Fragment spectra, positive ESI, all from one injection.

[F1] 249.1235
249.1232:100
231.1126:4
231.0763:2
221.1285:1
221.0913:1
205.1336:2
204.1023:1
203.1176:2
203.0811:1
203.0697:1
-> Composition C13H17N2O3+; not identified further. Estimated probability 0.99. RT 2.2 min.

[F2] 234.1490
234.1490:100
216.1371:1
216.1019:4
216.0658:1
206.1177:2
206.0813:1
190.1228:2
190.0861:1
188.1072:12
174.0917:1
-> Composition C14H20NO2+; not identified further. Estimated probability 1.00. RT 2.2 min.

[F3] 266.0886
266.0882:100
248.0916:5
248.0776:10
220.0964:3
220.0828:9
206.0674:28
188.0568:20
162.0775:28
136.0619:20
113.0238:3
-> C10H12N5O4+; most likely C10H11N5O4 as [M+H]+. No structure assigned. Class: Carboxylic acids and derivatives. Estimated probability 0.90. RT 2.4 min.

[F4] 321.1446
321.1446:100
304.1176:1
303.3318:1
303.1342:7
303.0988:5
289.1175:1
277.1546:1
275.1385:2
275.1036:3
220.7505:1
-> Composition C16H21N2O5+; not identified further. Estimated probability 0.91. RT 2.7 min.

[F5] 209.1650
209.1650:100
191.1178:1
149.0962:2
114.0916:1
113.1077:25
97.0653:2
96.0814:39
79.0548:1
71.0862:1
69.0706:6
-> Composition C12H21N2O+; not identified further. Estimated probability 0.99. RT 3.0 min.
Chance of each structure for C12H20N2O [M+H]+: 1-(3,4,5,6-tetrahydro-2H-azepin-7-yl)azepan-2-one, O=C1CCCCCN1C1=NCCCCC1: 12%; not listed: 88%

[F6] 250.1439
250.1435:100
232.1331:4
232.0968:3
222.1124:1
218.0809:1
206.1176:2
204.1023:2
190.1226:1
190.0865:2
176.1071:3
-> Composition C14H20NO3+; not identified further. Estimated probability 0.99. RT 2.0 min.

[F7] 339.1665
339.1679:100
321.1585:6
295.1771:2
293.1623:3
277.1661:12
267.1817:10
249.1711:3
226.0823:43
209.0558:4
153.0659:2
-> Tentative composition C15H23N4O5+. Estimated probability 0.81. RT 3.3 min.

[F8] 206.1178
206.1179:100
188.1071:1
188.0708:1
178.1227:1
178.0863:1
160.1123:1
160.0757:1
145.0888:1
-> Composition C12H16NO2+; not identified further. Estimated probability 1.00. RT 2.0 min.

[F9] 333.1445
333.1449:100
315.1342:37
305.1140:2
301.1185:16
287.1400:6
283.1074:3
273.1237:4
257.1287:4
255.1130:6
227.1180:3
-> C17H21N2O5+; most likely C17H20N2O5 as [M+H]+. No structure assigned. Estimated probability 0.87. RT 3.1 min.

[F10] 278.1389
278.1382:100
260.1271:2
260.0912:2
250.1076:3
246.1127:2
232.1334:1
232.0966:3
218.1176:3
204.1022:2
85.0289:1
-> Composition C15H20NO4+; not identified further. Estimated probability 1.00. RT 3.0 min.

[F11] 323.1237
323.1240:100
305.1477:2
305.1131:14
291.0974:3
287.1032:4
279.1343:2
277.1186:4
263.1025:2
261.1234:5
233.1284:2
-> Composition C15H19N2O6+; not identified further. Estimated probability 0.99. RT 1.9 min.

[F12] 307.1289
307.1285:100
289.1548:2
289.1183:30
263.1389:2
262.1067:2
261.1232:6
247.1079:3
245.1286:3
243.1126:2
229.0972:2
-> Composition C15H19N2O5+; not identified further. Estimated probability 0.99. RT 2.0 min.

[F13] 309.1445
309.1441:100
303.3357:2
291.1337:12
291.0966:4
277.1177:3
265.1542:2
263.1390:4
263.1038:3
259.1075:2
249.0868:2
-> Composition C15H21N2O5+; not identified further. Estimated probability 1.00. RT 3.3 min.

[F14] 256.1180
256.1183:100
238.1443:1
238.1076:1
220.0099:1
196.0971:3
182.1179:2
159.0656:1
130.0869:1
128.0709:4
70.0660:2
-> C12H18NO5+; most likely C12H17NO5 as [M+H]+. No structure assigned. Class: Carboxylic acids and derivatives. Estimated probability 0.94. RT 3.1 min.
Chance of each structure for C12H17NO5 [M+H]+: O=C(O)CC=CCC(=O)N1CCCCC1C(=O)O (in silico): 10%; COC(=O)CC=CCC(=O)N1CCCC1C(=O)O (in silico): 6%; not listed: 84%

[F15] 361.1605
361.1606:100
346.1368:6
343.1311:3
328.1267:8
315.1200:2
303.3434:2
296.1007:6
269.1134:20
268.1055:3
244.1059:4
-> C15H25N2O8+; most likely C15H24N2O8 as [M+H]+. No structure assigned. Class: Carboxylic acids and derivatives. Estimated probability 0.93. RT 2.3 min.

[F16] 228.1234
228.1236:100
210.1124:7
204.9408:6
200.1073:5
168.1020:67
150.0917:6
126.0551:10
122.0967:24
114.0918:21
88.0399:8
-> Composition C11H18NO4+; not identified further. Estimated probability 1.00. RT 2.9 min.

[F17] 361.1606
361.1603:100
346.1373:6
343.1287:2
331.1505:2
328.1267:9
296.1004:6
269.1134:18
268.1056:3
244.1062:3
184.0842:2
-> C15H25N2O8+; most likely C15H24N2O8 as [M+H]+. No structure assigned. Class: Carboxylic acids and derivatives. Estimated probability 0.95. RT 2.0 min.

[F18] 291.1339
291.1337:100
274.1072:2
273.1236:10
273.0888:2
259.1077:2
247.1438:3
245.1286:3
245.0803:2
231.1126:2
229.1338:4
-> Composition C15H19N2O4+; not identified further. Estimated probability 0.98. RT 3.5 min.

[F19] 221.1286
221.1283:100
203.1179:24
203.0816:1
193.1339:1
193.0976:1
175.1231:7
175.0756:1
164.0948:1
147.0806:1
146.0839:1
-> Composition C12H17N2O2+; not identified further. Estimated probability 1.00. RT 3.1 min.

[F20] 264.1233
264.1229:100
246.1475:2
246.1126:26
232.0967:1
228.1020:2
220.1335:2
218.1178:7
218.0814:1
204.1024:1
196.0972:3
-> C14H18NO4+; most likely C14H17NO4 as [M+H]+. No structure assigned. Estimated probability 0.87. RT 2.1 min.

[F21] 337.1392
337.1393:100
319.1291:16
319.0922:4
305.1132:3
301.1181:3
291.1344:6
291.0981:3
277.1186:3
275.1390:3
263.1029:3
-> Tentative composition C16H21N2O6+. Estimated probability 0.85. RT 2.4 min.

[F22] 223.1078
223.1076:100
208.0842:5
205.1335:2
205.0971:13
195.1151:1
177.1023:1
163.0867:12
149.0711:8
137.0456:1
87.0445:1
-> C11H15N2O3+; most likely C11H14N2O3 as [M+H]+. No structure assigned. Estimated probability 0.80. RT 2.6 min.

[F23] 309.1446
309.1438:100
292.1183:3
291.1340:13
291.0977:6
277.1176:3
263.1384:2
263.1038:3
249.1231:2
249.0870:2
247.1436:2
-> Composition C15H21N2O5+; not identified further. Estimated probability 1.00. RT 2.8 min.

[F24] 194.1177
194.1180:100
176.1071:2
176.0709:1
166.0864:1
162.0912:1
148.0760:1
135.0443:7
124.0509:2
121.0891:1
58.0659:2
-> Composition C11H16NO2+; not identified further. Estimated probability 0.96. RT 2.9 min.

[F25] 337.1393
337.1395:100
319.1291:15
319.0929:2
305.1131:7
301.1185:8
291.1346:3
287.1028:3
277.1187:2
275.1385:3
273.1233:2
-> Tentative composition C16H21N2O6+. Estimated probability 0.85. RT 2.8 min.

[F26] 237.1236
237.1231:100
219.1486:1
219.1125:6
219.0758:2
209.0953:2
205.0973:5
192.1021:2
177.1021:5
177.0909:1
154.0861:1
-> Composition C12H17N2O3+; not identified further. Estimated probability 1.00. RT 2.7 min.

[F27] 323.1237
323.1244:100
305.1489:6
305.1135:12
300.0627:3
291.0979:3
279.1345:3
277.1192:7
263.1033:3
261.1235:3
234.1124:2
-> Composition C15H19N2O6+; not identified further. Estimated probability 1.00. RT 2.3 min.

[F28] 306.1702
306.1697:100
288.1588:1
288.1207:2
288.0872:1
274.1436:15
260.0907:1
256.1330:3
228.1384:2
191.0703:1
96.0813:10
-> C17H24NO4+; most likely C17H23NO4 as [M+H]+. No structure assigned. Estimated probability 0.79. RT 2.6 min.
Chance of each structure for C17H23NO4 [M+H]+: COC1CC=C2CCN3CCCC4(O)COC(=O)C=C4C23C1: 19%; not listed: 81%

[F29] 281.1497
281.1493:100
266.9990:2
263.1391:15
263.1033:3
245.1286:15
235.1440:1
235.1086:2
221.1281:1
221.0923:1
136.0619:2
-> Composition C14H21N2O4+; not identified further. Estimated probability 0.99. RT 3.4 min.
Chance of each structure for C14H20N2O4 [M+H]+: NCCCC(NC(Cc1ccccc1)C(=O)O)C(=O)O: 15%; 2,5-bis(propylamino)terephthalic acid, CCCNc1cc(C(=O)O)c(NCCC)cc1C(=O)O: 9%; not listed: 76%

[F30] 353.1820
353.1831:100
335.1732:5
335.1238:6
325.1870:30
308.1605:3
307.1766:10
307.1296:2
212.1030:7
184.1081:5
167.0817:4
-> Composition C16H25N4O5+; not identified further. Estimated probability 1.00. RT 3.4 min.

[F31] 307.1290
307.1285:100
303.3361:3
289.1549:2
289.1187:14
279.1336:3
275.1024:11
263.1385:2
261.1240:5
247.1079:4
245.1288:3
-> Composition C15H19N2O5+; not identified further. Estimated probability 1.00. RT 3.1 min.

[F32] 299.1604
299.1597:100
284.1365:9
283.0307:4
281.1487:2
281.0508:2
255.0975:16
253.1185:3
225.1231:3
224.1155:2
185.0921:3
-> C14H23N2O5+; most likely C14H22N2O5 as [M+H]+. No structure assigned. Estimated probability 0.96. RT 1.9 min.

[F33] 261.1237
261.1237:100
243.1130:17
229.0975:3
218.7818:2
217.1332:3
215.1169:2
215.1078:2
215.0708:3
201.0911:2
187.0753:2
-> Composition C14H17N2O3+; not identified further. Estimated probability 0.99. RT 2.8 min.

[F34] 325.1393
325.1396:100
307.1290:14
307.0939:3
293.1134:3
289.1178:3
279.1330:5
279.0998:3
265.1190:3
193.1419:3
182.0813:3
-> Composition C15H21N2O6+; not identified further. Estimated probability 0.94. RT 3.1 min.

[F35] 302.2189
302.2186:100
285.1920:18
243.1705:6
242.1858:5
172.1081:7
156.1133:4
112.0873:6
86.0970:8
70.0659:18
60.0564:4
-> C13H28N5O3+; most likely C13H27N5O3 as [M+H]+. No structure assigned. Class: Carboxylic acids and derivatives. Estimated probability 0.94. RT 3.1 min.

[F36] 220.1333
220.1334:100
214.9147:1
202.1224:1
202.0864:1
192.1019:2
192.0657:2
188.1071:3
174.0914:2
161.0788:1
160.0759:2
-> Composition C13H18NO2+; not identified further. Estimated probability 0.95. RT 2.4 min.

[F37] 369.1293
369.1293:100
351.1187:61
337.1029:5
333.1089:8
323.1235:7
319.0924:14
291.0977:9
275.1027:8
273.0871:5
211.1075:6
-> C16H21N2O8+; most likely C16H20N2O8 as [M+H]+. No structure assigned. Estimated probability 0.83. RT 1.9 min.

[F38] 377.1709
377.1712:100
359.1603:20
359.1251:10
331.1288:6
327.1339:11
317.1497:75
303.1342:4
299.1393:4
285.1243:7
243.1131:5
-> Best formula C19H24N2O6 as [M+H]+; not identified further. RT 3.0 min.

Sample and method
Listed for the study as a whole: Synechococcus, environmental samples
MS platform: Orbitrap QExactive HF
Preparation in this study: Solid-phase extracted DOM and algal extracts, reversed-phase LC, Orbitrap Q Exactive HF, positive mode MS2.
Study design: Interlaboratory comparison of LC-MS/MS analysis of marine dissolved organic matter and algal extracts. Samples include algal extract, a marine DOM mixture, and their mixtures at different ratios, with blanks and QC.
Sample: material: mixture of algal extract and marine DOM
Dataset: DOM Interlab-LCMS 2021 - lab15
Repository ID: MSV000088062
